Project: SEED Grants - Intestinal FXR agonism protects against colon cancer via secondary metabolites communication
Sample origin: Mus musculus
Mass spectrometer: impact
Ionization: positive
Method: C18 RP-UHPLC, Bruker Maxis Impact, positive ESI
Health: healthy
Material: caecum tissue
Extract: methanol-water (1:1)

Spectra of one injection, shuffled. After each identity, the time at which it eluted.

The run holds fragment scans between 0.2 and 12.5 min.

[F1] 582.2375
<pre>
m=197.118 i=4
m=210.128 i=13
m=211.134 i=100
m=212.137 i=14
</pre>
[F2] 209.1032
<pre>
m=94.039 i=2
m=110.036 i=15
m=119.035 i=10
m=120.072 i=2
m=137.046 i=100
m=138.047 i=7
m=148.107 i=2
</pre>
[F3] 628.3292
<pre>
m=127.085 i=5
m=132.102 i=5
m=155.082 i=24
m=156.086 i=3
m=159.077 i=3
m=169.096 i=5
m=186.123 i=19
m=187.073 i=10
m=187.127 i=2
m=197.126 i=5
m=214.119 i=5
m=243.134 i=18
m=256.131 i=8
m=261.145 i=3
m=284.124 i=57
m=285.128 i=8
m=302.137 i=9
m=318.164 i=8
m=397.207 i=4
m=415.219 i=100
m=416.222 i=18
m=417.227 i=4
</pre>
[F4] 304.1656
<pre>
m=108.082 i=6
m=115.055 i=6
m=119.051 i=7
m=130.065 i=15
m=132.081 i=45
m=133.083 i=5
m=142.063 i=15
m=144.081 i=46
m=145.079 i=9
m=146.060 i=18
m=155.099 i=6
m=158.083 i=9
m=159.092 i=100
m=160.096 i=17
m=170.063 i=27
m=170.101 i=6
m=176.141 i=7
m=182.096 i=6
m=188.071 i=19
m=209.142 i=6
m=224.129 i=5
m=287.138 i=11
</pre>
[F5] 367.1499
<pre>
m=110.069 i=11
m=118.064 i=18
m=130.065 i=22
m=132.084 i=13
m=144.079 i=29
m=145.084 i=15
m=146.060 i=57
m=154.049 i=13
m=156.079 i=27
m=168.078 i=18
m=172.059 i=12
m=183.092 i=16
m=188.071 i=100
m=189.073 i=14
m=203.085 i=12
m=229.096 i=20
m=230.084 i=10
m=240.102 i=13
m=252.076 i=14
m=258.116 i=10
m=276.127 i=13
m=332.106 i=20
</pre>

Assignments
F1 (582.2375): Composition C27H37N5NaO6S+; not identified further. Another ion of the same compound would help confirm this. (p = 0.91). Observed at 3.5 min.
Peak assignments: 197.118 C11H17O3+; 211.134 C12H19O3+
F2 (209.1032): C9H13N4O2+; most likely C9H12N4O2 as [M+H]+. No structure assigned. Observed at 0.6 min.
Peak assignments: 110.036 C4H4N3O+ (loss of C5H9NO); 119.035 C5H3N4+ (loss of C4H10O2); 137.046 C5H5N4O+ (loss of C4H8O)
F3 (628.3292): C27H46N7O10+; most likely C27H45N7O10 as [M+H]+. No structure assigned. (p = 0.98). Observed at 2.9 min.
Peak assignments: 132.102 C6H14NO2+; 155.082 C7H11N2O2+; 197.126 C5H17N4O4+; 214.119 C9H16N3O3+; 243.134 C11H19N2O4+; 318.164 C8H24N5O8+
Ranked candidates for C27H45N7O10 [M+H]+: CCC(C)C(NC(=O)C(CCC(=O)O)NC(=O)CNC(=O)C1CCCN1C(=O)C(NC(=O)C(N)CC(N)=O)C(C)C)C(=O)O (in silico) (0.08); CC(C)CC(NC(=O)C(CCC(=O)O)NC(=O)CNC(=O)C1CCCN1C(=O)C(NC(=O)C(N)CC(N)=O)C(C)C)C(=O)O (in silico) (0.03); none of these (0.89)
F4 (304.1656): C16H22N3O3+; most likely C16H21N3O3 as [M+H]+. No structure assigned. Class: Carboxylic acids and derivatives. (p = 0.94). Observed at 2.4 min.
Peak assignments: 108.082 C7H10N+ (loss of C9H12N2O3); 115.055 C9H7+ (loss of C7H15N3O3); 130.065 C9H8N+ (loss of C7H14N2O3); 132.081 C9H10N+ (loss of C7H12N2O3); 144.081 C10H10N+ (loss of C6H12N2O3); 146.060 C9H8NO+ (loss of C7H14N2O2); 159.092 C10H11N2+ (loss of C6H11NO3); 188.071 C11H10NO2+ (loss of C5H12N2O); 224.129 C12H18NO3+ (loss of C4H4N2); 287.138 C16H19N2O3+ (loss of NH3)
Ranked candidates for C16H21N3O3 [M+H]+: tryptophylvaline, CC(C)C(NC(=O)C(N)Cc1c[nH]c2ccccc12)C(=O)O (0.61); none of these (0.39)
F5 (367.1499): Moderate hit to 1-beta-D-Glucopyranosyl-L-tryptophan, NC(Cc1cn(C2OC(CO)C(O)C(O)C2O)c2ccccc12)C(=O)O; C17H22N2O7 as [M+H]+. The formula is firmer than the structure. (Nucleosides, nucleotides, and analogues > Nucleoside and nucleotide analogues). Observed at 0.8 min.
Peak assignments: 118.064 C8H8N+; 130.065 C9H8N+; 146.060 C9H8NO+; 183.092 C12H11N2+ (loss of C5H12O7); 188.071 C11H10NO2+ (loss of C6H13NO5); 230.084 C13H12NO3+ (loss of C4H11NO4); 240.102 C15H14NO2+ (loss of C2H9NO5); 258.116 C15H16NO3+ (loss of C2H7NO4)
